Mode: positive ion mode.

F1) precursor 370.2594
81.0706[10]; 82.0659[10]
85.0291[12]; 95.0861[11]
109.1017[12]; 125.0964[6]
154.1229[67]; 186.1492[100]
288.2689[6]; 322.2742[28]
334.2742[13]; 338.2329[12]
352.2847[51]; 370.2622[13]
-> Likely formula C20H35NO5 ([M+H]+, ion C20H36NO5+). Elutes at 8.6 min.
Chance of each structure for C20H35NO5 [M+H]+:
- COC(=O)CC1(CNC(=O)CCCCCCCCC(=O)O)CCCCC1 (in silico) (0.12)
- something else (0.88)
Peak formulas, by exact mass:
- m/z 81.0706 C6H9+
- m/z 82.0659 C5H8N+
- m/z 85.0291 C4H5O2+
- m/z 95.0861 C7H11+
- m/z 109.1017 C8H13+
- m/z 125.0964 C8H13O+
- m/z 154.1229 C9H16NO+
- m/z 186.1492 C10H20NO2+
- m/z 338.2329 C19H32NO4+ (loss of CH4O)
- m/z 370.2622 C20H36NO5+ precursor

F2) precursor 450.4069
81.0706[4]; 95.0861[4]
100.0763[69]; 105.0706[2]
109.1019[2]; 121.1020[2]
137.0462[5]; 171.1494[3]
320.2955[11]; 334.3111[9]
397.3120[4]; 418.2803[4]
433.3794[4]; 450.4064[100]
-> Likely formula C27H51N3O2 ([M+H]+, ion C27H52N3O2+). Elutes at 8.9 min.
Chance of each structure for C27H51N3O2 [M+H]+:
- CCCCCC=CCC=CCCCCCCCC(=O)NCCCCNCCCNC(C)=O (in silico) (0.08)
- something else (0.92)
Peak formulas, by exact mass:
- m/z 81.0706 C6H9+
- m/z 95.0861 C7H11+
- m/z 100.0763 C5H10NO+
- m/z 171.1494 C9H19N2O+
- m/z 320.2955 C21H38NO+
- m/z 334.3111 C22H40NO+
- m/z 433.3794 C27H49N2O2+ (loss of NH3)
- m/z 450.4064 C27H52N3O2+ precursor

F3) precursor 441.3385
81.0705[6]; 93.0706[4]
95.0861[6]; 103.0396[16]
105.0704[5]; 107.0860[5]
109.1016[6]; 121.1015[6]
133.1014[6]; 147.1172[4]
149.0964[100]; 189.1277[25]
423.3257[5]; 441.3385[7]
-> Composition C29H45O3+; not identified further. Elutes at 8.3 min.
Chance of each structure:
- 13'-hydroxy-alpha-tocotrienol, CC(=CCCC(C)=CCCC(C)=CCCC1(C)CCc2c(C)c(O)c(C)c(C)c2O1)CO as [M+H]+ (0.10)
- CC(C)C1=C2C3CCC4C(C)(CCC5C(C)(C)C(O)CCC54C)C3CCC2(C=O)CC1=O as [M+H]+ (0.06)
- CC(=CCCC(C)=CCCC(C)=CCCC(C)(O)CCc1c(C)c(O)c(C)c(C)c1O)CO as [M+H-H2O]+ (0.04)
- CC1C(=O)CCC2C3(C)CCC4CC5CC(C)(C)CCC5(C)CC4(C)C3C(=O)CC12C=O as [M+H]+ (0.03)
- something else (0.77)
Peak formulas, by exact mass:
- m/z 81.0705 C6H9+
- m/z 93.0706 C7H9+
- m/z 95.0861 C7H11+
- m/z 103.0396 C4H7O3+
- m/z 105.0704 C8H9+
- m/z 107.0860 C8H11+
- m/z 109.1016 C8H13+
- m/z 121.1015 C9H13+
- m/z 133.1014 C10H13+
- m/z 147.1172 C11H15+
- m/z 149.0964 C10H13O+
- m/z 189.1277 C13H17O+
- m/z 423.3257 C29H43O2+ (loss of H2O)
- m/z 441.3385 C29H45O3+ precursor

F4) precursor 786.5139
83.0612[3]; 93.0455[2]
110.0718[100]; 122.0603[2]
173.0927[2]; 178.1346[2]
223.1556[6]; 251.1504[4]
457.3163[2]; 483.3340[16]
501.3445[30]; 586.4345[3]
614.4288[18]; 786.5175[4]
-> No confident match or formula. Elutes at 8.9 min.

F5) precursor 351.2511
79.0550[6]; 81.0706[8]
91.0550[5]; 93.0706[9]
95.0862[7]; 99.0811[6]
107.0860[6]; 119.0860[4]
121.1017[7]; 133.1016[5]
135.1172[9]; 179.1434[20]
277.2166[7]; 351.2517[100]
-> Composition C21H35O4+; not identified further. Elutes at 9.0 min.
Peak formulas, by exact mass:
- m/z 79.0550 C6H7+
- m/z 81.0706 C6H9+
- m/z 91.0550 C7H7+
- m/z 93.0706 C7H9+
- m/z 95.0862 C7H11+
- m/z 99.0811 C6H11O+
- m/z 107.0860 C8H11+
- m/z 119.0860 C9H11+
- m/z 121.1017 C9H13+
- m/z 133.1016 C10H13+
- m/z 135.1172 C10H15+
- m/z 179.1434 C12H19O+
- m/z 277.2166 C18H29O2+ (loss of C3H6O2)
- m/z 351.2517 C21H35O4+ precursor

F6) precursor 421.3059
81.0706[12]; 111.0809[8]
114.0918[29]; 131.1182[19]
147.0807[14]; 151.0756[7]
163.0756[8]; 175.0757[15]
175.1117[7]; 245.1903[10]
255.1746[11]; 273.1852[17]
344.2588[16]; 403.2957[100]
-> Likely formula C24H40N2O4 ([M+H]+, ion C24H41N2O4+). Elutes at 7.8 min.
Peak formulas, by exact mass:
- m/z 81.0706 C6H9+
- m/z 111.0809 C7H11O+
- m/z 114.0918 C6H12NO+
- m/z 131.1182 C6H15N2O+
- m/z 147.0807 C10H11O+
- m/z 151.0756 C9H11O2+
- m/z 163.0756 C10H11O2+
- m/z 175.0757 C11H11O2+
- m/z 175.1117 C12H15O+
- m/z 245.1903 C17H25O+
- m/z 273.1852 C18H25O2+
- m/z 344.2588 C22H34NO2+ (loss of C2H7NO2)
- m/z 403.2957 C24H39N2O3+ (loss of H2O)

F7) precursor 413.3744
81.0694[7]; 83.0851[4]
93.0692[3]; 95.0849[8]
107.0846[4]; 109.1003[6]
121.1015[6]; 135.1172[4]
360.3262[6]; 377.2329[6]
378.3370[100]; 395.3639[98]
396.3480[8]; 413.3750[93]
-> Likely formula C24H48N2O3 ([M+H]+, ion C24H49N2O3+). Elutes at 8.2 min.
Peak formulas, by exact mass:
- m/z 81.0694 C6H9+
- m/z 95.0849 C7H11+
- m/z 121.1015 C9H13+
- m/z 135.1172 C10H15+
- m/z 360.3262 C24H42NO+ (loss of 2 H2O + NH3)
- m/z 378.3370 C24H44NO2+ (loss of H2O + NH3)
- m/z 395.3639 C24H47N2O2+ (loss of H2O)
- m/z 396.3480 C24H46NO3+ (loss of NH3)
- m/z 413.3750 C24H49N2O3+ precursor

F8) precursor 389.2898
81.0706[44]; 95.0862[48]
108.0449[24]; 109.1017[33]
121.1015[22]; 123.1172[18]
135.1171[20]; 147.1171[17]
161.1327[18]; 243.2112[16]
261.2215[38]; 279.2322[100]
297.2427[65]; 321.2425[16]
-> Likely formula C21H40O6 ([M+H]+, ion C21H41O6+). Elutes at 9.0 min.
Peak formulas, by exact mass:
- m/z 81.0706 C6H9+
- m/z 95.0862 C7H11+
- m/z 109.1017 C8H13+
- m/z 121.1015 C9H13+
- m/z 123.1172 C9H15+
- m/z 135.1171 C10H15+
- m/z 147.1171 C11H15+
- m/z 161.1327 C12H17+
- m/z 243.2112 C18H27+
- m/z 261.2215 C18H29O+
- m/z 279.2322 C18H31O2+
- m/z 297.2427 C18H33O3+ (loss of C3H8O3)
- m/z 321.2425 C20H33O3+ (loss of CH8O3)

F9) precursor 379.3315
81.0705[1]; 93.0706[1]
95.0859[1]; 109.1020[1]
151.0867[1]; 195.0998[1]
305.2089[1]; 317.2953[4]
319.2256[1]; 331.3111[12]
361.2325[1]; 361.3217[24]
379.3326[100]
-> Composition C23H43N2O2+; not identified further. Elutes at 9.0 min.
Peak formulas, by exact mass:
- m/z 317.2953 C21H37N2+ (loss of C2H6O2)
- m/z 331.3111 C22H39N2+ (loss of CH4O2)
- m/z 361.3217 C23H41N2O+ (loss of H2O)
- m/z 379.3326 C23H43N2O2+ precursor

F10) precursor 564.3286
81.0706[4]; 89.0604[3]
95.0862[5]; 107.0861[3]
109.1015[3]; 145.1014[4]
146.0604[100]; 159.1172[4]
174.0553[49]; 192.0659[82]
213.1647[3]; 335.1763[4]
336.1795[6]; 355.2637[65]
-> Likely formula C34H45NO6 ([M+H]+, ion C34H46NO6+). Likely class: Steroids and steroid derivatives. Elutes at 8.9 min.
Chance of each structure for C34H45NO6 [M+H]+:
- CC(CCC(=O)O)C1CCC2C3C(=O)CC4CC(OC(=O)CC5C(=O)Nc6ccccc65)CCC4(C)C3CCC12C (in silico) (0.14)
- CC(CCC(=O)O)C1CCC2C3CCC4CC(OC(=O)CC5C(=O)Nc6ccccc65)CCC4(C)C3CC(=O)C12C (in silico) (0.05)
- something else (0.81)
Peak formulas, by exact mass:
- m/z 81.0706 C6H9+
- m/z 95.0862 C7H11+
- m/z 145.1014 C11H13+
- m/z 146.0604 C9H8NO+
- m/z 174.0553 C10H8NO2+
- m/z 192.0659 C10H10NO3+
- m/z 355.2637 C24H35O2+

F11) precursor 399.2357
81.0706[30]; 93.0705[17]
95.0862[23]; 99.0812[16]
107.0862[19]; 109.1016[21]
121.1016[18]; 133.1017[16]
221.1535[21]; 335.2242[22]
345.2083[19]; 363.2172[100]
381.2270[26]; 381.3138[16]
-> Composition C21H35O7+; not identified further. Elutes at 7.5 min.
Peak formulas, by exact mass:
- m/z 81.0706 C6H9+
- m/z 93.0705 C7H9+
- m/z 95.0862 C7H11+
- m/z 99.0812 C6H11O+
- m/z 107.0862 C8H11+
- m/z 109.1016 C8H13+
- m/z 121.1016 C9H13+
- m/z 133.1017 C10H13+
- m/z 221.1535 C14H21O2+
- m/z 335.2242 C20H31O4+ (loss of CH2O2 + H2O)
- m/z 345.2083 C21H29O4+ (loss of 3 H2O)
- m/z 363.2172 C21H31O5+ (loss of 2 H2O)
- m/z 381.2270 C21H33O6+ (loss of H2O)

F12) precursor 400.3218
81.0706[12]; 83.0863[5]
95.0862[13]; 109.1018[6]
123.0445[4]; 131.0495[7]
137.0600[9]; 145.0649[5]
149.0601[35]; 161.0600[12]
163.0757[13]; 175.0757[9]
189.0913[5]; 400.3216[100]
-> Ion C26H42NO2+; neutral C26H41NO2, RDBE 7; structure open. Elutes at 9.1 min.
Peak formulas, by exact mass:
- m/z 81.0706 C6H9+
- m/z 83.0863 C6H11+
- m/z 95.0862 C7H11+
- m/z 109.1018 C8H13+
- m/z 123.0445 C7H7O2+
- m/z 131.0495 C9H7O+
- m/z 137.0600 C8H9O2+
- m/z 145.0649 C10H9O+
- m/z 149.0601 C9H9O2+
- m/z 161.0600 C10H9O2+
- m/z 163.0757 C10H11O2+
- m/z 175.0757 C11H11O2+
- m/z 189.0913 C12H13O2+
- m/z 400.3216 C26H42NO2+ precursor

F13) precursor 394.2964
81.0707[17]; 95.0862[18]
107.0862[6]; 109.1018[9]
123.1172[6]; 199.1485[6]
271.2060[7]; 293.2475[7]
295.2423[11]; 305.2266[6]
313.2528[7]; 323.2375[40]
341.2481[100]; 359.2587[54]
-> Level 3: related to the [M+NH4]+ ion of ChenoDeoxyCholic acid, CC(CCC(=O)O)C1CCC2C3C(O)CC4CC(O)CCC4(C)C3CCC12C, with -CH4 (-16.0313 Da). (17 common, 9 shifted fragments) Likely C23H36O4, observed as [M+NH4]+. The formula is firmer than the structure. Elutes at 8.1 min.
Peak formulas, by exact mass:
- m/z 81.0707 C6H9+
- m/z 95.0862 C7H11+
- m/z 107.0862 C8H11+
- m/z 109.1018 C8H13+
- m/z 123.1172 C9H15+
- m/z 199.1485 C15H19+
- m/z 305.2266 C23H29+ (loss of H11NO4)
- m/z 323.2375 C23H31O+ (loss of H9NO3)
- m/z 341.2481 C23H33O2+ (loss of 2 H2O + NH3)
- m/z 359.2587 C23H35O3+ (loss of H2O + NH3)

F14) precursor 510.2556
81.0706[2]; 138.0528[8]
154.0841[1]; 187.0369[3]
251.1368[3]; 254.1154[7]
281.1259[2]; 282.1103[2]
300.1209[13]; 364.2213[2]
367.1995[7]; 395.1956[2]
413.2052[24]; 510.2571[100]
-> Likely formula C26H37N3O6 ([M+Na]+, ion C26H37N3NaO6+). Elutes at 7.8 min.
Peak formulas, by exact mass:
- m/z 81.0706 C6H9+
- m/z 138.0528 C5H9NNaO2+
- m/z 154.0841 C6H13NNaO2+
- m/z 187.0369 C9H8NaO3+
- m/z 251.1368 C11H20N2NaO3+
- m/z 281.1259 C15H18N2NaO2+
- m/z 364.2213 C17H31N3NaO4+
- m/z 367.1995 C20H28N2NaO3+
- m/z 413.2052 C21H30N2NaO5+ (loss of C5H7NO)
- m/z 510.2571 C26H37N3NaO6+ precursor

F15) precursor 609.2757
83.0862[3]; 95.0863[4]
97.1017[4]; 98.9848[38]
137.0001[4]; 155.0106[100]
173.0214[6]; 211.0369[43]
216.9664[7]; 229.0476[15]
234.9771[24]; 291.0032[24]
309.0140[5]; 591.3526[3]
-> Not annotated. Elutes at 8.8 min.

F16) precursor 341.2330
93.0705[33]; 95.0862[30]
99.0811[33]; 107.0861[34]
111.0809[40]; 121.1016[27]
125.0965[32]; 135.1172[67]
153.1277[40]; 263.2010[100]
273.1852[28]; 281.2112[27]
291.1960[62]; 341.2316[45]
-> Tentative composition C19H33O5+. Elutes at 8.4 min.
Peak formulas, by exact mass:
- m/z 93.0705 C7H9+
- m/z 95.0862 C7H11+
- m/z 99.0811 C6H11O+
- m/z 107.0861 C8H11+
- m/z 111.0809 C7H11O+
- m/z 121.1016 C9H13+
- m/z 125.0965 C8H13O+
- m/z 135.1172 C10H15+
- m/z 153.1277 C10H17O+
- m/z 263.2010 C17H27O2+ (loss of C2H6O3)
- m/z 273.1852 C18H25O2+ (loss of CH8O3)
- m/z 281.2112 C17H29O3+ (loss of C2H4O2)
- m/z 291.1960 C18H27O3+ (loss of CH6O2)
- m/z 341.2316 C19H33O5+ precursor

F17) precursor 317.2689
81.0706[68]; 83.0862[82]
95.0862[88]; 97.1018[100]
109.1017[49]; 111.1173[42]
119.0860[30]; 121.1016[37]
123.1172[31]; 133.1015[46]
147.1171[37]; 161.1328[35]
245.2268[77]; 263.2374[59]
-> Likely formula C18H36O4 ([M+H]+, ion C18H37O4+). Likely class: Fatty Acyls. Elutes at 8.8 min.
Peak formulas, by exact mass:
- m/z 81.0706 C6H9+
- m/z 83.0862 C6H11+
- m/z 95.0862 C7H11+
- m/z 97.1018 C7H13+
- m/z 109.1017 C8H13+
- m/z 111.1173 C8H15+
- m/z 119.0860 C9H11+
- m/z 121.1016 C9H13+
- m/z 123.1172 C9H15+
- m/z 133.1015 C10H13+
- m/z 147.1171 C11H15+
- m/z 161.1328 C12H17+
- m/z 245.2268 C18H29+ (loss of H8O4)
- m/z 263.2374 C18H31O+ (loss of 3 H2O)

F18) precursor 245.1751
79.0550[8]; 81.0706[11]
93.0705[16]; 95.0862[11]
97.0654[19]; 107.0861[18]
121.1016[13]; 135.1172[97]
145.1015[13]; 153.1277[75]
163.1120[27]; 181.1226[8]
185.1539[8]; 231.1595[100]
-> Likely formula C13H24O4 ([M+H]+, ion C13H25O4+). Likely class: Fatty Acyls. Elutes at 9.1 min.
Chance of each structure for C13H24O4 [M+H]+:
- Dimethyl undecanedioate, COC(=O)CCCCCCCCCC(=O)OC (0.14)
- 12-methoxy-12-oxododecanoic acid, COC(=O)CCCCCCCCCCC(=O)O (0.04)
- something else (0.82)
Peak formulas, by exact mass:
- m/z 79.0550 C6H7+
- m/z 81.0706 C6H9+
- m/z 93.0705 C7H9+
- m/z 95.0862 C7H11+
- m/z 97.0654 C6H9O+
- m/z 107.0861 C8H11+
- m/z 121.1016 C9H13+
- m/z 135.1172 C10H15+
- m/z 145.1015 C11H13+
- m/z 153.1277 C10H17O+ (loss of C3H8O3)
- m/z 163.1120 C11H15O+ (loss of C2H10O3)
- m/z 181.1226 C11H17O2+ (loss of C2H8O2)
- m/z 185.1539 C11H21O2+ (loss of C2H4O2)
- m/z 231.1595 C12H23O4+ (loss of CH2)

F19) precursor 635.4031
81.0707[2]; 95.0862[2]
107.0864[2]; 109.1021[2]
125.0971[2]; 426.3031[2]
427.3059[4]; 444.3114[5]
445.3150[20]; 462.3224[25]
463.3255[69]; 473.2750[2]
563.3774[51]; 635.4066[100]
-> No confident match or formula. Elutes at 7.8 min.

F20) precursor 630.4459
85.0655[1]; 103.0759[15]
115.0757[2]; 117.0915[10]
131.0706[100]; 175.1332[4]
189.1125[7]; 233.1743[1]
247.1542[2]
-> Likely formula C30H60O12 ([M+NH4]+, ion C30H64NO12+). Elutes at 7.7 min.
Chance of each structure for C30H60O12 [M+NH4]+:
- CC(O)COC(C)COC(C)COC(C)COC(C)COC(C)COC(C)COC(C)COC(C)COC(C)C(=O)O (in silico) (0.17)
- CC(O)COC(C)COC(C)COC(C)COC(C)COC(C)COC(C)COC(C)COC(C)COCCC(=O)O (0.06)
- something else (0.77)
Peak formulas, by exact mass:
- m/z 103.0759 C5H11O2+
- m/z 117.0915 C6H13O2+
- m/z 131.0706 C6H11O3+
- m/z 175.1332 C9H19O3+
- m/z 189.1125 C9H17O4+

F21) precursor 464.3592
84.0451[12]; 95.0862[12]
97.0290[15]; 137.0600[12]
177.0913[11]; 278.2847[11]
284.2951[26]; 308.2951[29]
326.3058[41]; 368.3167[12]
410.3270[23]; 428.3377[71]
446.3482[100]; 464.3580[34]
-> Likely formula C24H49NO7 ([M+H]+, ion C24H50NO7+). Elutes at 8.6 min.
Peak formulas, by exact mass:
- m/z 84.0451 C4H6NO+
- m/z 95.0862 C7H11+
- m/z 97.0290 C5H5O2+
- m/z 137.0600 C8H9O2+
- m/z 177.0913 C11H13O2+
- m/z 284.2951 C18H38NO+
- m/z 326.3058 C20H40NO2+
- m/z 368.3167 C22H42NO3+ (loss of C2H8O4)
- m/z 410.3270 C24H44NO4+ (loss of 3 H2O)
- m/z 428.3377 C24H46NO5+ (loss of 2 H2O)
- m/z 446.3482 C24H48NO6+ (loss of H2O)
- m/z 464.3580 C24H50NO7+ precursor

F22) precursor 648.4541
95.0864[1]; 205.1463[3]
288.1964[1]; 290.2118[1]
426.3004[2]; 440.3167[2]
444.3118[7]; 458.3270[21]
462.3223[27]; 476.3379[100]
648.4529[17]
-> No confident match or formula. Elutes at 8.8 min.

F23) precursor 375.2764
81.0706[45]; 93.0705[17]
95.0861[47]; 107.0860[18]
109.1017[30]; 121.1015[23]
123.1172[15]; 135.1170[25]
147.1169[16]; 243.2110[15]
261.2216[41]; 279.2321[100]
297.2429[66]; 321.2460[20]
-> Likely formula C20H38O6 ([M+H]+, ion C20H39O6+). Likely class: Fatty Acyls. Elutes at 7.8 min.
Peak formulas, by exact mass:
- m/z 81.0706 C6H9+
- m/z 93.0705 C7H9+
- m/z 95.0861 C7H11+
- m/z 107.0860 C8H11+
- m/z 109.1017 C8H13+
- m/z 121.1015 C9H13+
- m/z 123.1172 C9H15+
- m/z 135.1170 C10H15+
- m/z 147.1169 C11H15+
- m/z 243.2110 C18H27+
- m/z 261.2216 C18H29O+
- m/z 279.2321 C18H31O2+ (loss of C2H8O4)
- m/z 297.2429 C18H33O3+ (loss of C2H6O3)

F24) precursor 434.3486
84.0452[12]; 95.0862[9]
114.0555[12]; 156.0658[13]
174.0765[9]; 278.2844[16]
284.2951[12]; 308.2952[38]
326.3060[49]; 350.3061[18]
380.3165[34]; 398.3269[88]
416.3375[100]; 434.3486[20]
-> Likely formula C23H47NO6 ([M+H]+, ion C23H48NO6+). Elutes at 8.7 min.
Peak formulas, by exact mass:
- m/z 84.0452 C4H6NO+
- m/z 95.0862 C7H11+
- m/z 114.0555 C5H8NO2+
- m/z 156.0658 C7H10NO3+
- m/z 174.0765 C7H12NO4+
- m/z 284.2951 C18H38NO+
- m/z 308.2952 C20H38NO+
- m/z 326.3060 C20H40NO2+
- m/z 350.3061 C22H40NO2+ (loss of CH8O4)
- m/z 380.3165 C23H42NO3+ (loss of 3 H2O)
- m/z 398.3269 C23H44NO4+ (loss of 2 H2O)
- m/z 416.3375 C23H46NO5+ (loss of H2O)
- m/z 434.3486 C23H48NO6+ precursor

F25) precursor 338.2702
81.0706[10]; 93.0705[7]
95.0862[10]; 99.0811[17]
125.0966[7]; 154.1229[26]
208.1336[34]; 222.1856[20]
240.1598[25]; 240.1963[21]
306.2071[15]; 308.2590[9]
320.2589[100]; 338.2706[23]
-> Composition C20H36NO3+; not identified further. Elutes at 8.5 min.
Peak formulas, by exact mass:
- m/z 81.0706 C6H9+
- m/z 93.0705 C7H9+
- m/z 95.0862 C7H11+
- m/z 99.0811 C6H11O+
- m/z 125.0966 C8H13O+
- m/z 154.1229 C9H16NO+
- m/z 208.1336 C12H18NO2+
- m/z 222.1856 C14H24NO+
- m/z 240.1598 C13H22NO3+ (loss of C7H14)
- m/z 240.1963 C14H26NO2+ (loss of C6H10O)
- m/z 308.2590 C19H34NO2+ (loss of CH2O)
- m/z 320.2589 C20H34NO2+ (loss of H2O)
- m/z 338.2706 C20H36NO3+ precursor

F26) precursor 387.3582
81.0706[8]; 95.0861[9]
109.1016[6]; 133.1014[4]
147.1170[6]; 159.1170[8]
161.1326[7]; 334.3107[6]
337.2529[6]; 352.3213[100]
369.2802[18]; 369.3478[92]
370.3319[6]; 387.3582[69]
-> Likely formula C22H46N2O3 ([M+H]+, ion C22H47N2O3+). Elutes at 7.8 min.
Peak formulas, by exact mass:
- m/z 81.0706 C6H9+
- m/z 95.0861 C7H11+
- m/z 109.1016 C8H13+
- m/z 133.1014 C10H13+
- m/z 147.1170 C11H15+
- m/z 159.1170 C12H15+
- m/z 161.1326 C12H17+
- m/z 334.3107 C22H40NO+ (loss of 2 H2O + NH3)
- m/z 352.3213 C22H42NO2+ (loss of H2O + NH3)
- m/z 369.3478 C22H45N2O2+ (loss of H2O)
- m/z 370.3319 C22H44NO3+ (loss of NH3)
- m/z 387.3582 C22H47N2O3+ precursor

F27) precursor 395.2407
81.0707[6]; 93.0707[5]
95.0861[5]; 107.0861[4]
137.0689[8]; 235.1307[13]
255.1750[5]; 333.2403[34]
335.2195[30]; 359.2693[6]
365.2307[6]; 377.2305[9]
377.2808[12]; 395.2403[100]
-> Likely formula C20H36O6 ([M+Na]+, ion C20H36NaO6+). Elutes at 7.7 min.
Peak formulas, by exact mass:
- m/z 81.0707 C6H9+
- m/z 93.0707 C7H9+
- m/z 95.0861 C7H11+
- m/z 107.0861 C8H11+
- m/z 235.1307 C12H20NaO3+
- m/z 255.1750 C18H23O+
- m/z 333.2403 C19H34NaO3+ (loss of CH2O3)
- m/z 335.2195 C18H32NaO4+ (loss of C2H4O2)
- m/z 365.2307 C19H34NaO5+ (loss of CH2O)
- m/z 377.2305 C20H34NaO5+ (loss of H2O)
- m/z 395.2403 C20H36NaO6+ precursor

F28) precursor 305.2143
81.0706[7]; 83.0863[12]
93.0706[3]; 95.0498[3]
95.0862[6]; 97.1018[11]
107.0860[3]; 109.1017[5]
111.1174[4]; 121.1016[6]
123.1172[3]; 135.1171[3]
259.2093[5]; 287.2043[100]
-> Likely formula C16H32O3S ([M+H]+, ion C16H33O3S+). Elutes at 8.0 min.
Peak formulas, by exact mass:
- m/z 81.0706 C6H9+
- m/z 83.0863 C6H11+
- m/z 95.0862 C7H11+
- m/z 97.1018 C7H13+
- m/z 109.1017 C8H13+
- m/z 121.1016 C9H13+
- m/z 259.2093 C15H31OS+ (loss of CH2O2)
- m/z 287.2043 C16H31O2S+ (loss of H2O)

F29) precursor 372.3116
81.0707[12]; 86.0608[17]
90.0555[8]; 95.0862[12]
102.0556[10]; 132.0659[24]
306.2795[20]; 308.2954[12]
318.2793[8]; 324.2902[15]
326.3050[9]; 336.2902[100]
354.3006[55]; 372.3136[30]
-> Composition C21H42NO4+; not identified further. Elutes at 8.8 min.
Peak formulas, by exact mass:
- m/z 81.0707 C6H9+
- m/z 86.0608 C4H8NO+
- m/z 90.0555 C3H8NO2+
- m/z 95.0862 C7H11+
- m/z 102.0556 C4H8NO2+
- m/z 132.0659 C5H10NO3+
- m/z 306.2795 C20H36NO+ (loss of CH6O3)
- m/z 308.2954 C20H38NO+ (loss of CH2O2 + H2O)
- m/z 318.2793 C21H36NO+ (loss of 3 H2O)
- m/z 324.2902 C20H38NO2+ (loss of CH4O2)
- m/z 326.3050 C20H40NO2+ (loss of CH2O2)
- m/z 336.2902 C21H38NO2+ (loss of 2 H2O)
- m/z 354.3006 C21H40NO3+ (loss of H2O)
- m/z 372.3136 C21H42NO4+ precursor

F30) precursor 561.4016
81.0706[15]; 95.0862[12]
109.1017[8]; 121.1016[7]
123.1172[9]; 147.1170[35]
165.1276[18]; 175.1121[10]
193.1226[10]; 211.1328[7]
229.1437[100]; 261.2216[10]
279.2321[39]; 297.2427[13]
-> Likely formula C30H56O9 ([M+H]+, ion C30H57O9+). Elutes at 8.2 min.
Peak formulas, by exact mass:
- m/z 81.0706 C6H9+
- m/z 95.0862 C7H11+
- m/z 109.1017 C8H13+
- m/z 121.1016 C9H13+
- m/z 123.1172 C9H15+
- m/z 147.1170 C11H15+
- m/z 165.1276 C11H17O+
- m/z 175.1121 C12H15O+
- m/z 193.1226 C12H17O2+
- m/z 211.1328 C12H19O3+
- m/z 229.1437 C12H21O4+
- m/z 261.2216 C18H29O+
- m/z 279.2321 C18H31O2+
- m/z 297.2427 C18H33O3+

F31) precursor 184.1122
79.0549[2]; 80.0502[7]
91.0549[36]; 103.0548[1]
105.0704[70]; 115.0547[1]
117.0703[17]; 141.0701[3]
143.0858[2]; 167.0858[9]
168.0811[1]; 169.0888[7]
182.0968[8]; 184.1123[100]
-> Composition C13H14N+; not identified further. Elutes at 8.6 min.
Peak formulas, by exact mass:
- m/z 80.0502 C5H6N+
- m/z 91.0549 C7H7+ (loss of C6H7N)
- m/z 105.0704 C8H9+ (loss of C5H5N)
- m/z 117.0703 C9H9+ (loss of C4H5N)
- m/z 167.0858 C13H11+ (loss of NH3)
- m/z 184.1123 C13H14N+ precursor

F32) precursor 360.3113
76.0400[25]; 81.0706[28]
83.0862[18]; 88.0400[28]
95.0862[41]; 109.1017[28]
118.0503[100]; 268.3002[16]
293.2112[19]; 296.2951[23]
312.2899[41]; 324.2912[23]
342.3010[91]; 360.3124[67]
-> Likely formula C20H41NO4 ([M+H]+, ion C20H42NO4+). Elutes at 9.1 min.
Peak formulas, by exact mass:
- m/z 76.0400 C2H6NO2+
- m/z 81.0706 C6H9+
- m/z 83.0862 C6H11+
- m/z 88.0400 C3H6NO2+
- m/z 95.0862 C7H11+
- m/z 109.1017 C8H13+
- m/z 118.0503 C4H8NO3+
- m/z 268.3002 C18H38N+ (loss of C2H4O4)
- m/z 296.2951 C19H38NO+ (loss of CH2O2 + H2O)
- m/z 312.2899 C19H38NO2+ (loss of CH4O2)
- m/z 324.2912 C20H38NO2+ (loss of 2 H2O)
- m/z 342.3010 C20H40NO3+ (loss of H2O)
- m/z 360.3124 C20H42NO4+ precursor

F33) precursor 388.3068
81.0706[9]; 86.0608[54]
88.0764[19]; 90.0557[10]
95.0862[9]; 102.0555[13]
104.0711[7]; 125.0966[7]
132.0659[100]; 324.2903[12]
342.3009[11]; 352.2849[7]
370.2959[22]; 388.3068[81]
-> Likely formula C21H41NO5 ([M+H]+, ion C21H42NO5+). Elutes at 8.3 min.
Peak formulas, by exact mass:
- m/z 81.0706 C6H9+
- m/z 86.0608 C4H8NO+
- m/z 88.0764 C4H10NO+
- m/z 90.0557 C3H8NO2+
- m/z 95.0862 C7H11+
- m/z 102.0555 C4H8NO2+
- m/z 104.0711 C4H10NO2+
- m/z 125.0966 C8H13O+
- m/z 132.0659 C5H10NO3+
- m/z 324.2903 C20H38NO2+ (loss of CH2O2 + H2O)
- m/z 342.3009 C20H40NO3+ (loss of CH2O2)
- m/z 352.2849 C21H38NO3+ (loss of 2 H2O)
- m/z 370.2959 C21H40NO4+ (loss of H2O)
- m/z 388.3068 C21H42NO5+ precursor

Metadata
Sample origin: Mus musculus
Acquired on: Q Exactive
Study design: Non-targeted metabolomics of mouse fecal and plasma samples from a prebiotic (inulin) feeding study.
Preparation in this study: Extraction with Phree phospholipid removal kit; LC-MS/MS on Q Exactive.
Treatment: inulin prebiotic
Extract: Phree phospholipid removal kit
Material: feces
Study: Plasma and Fecal Samples
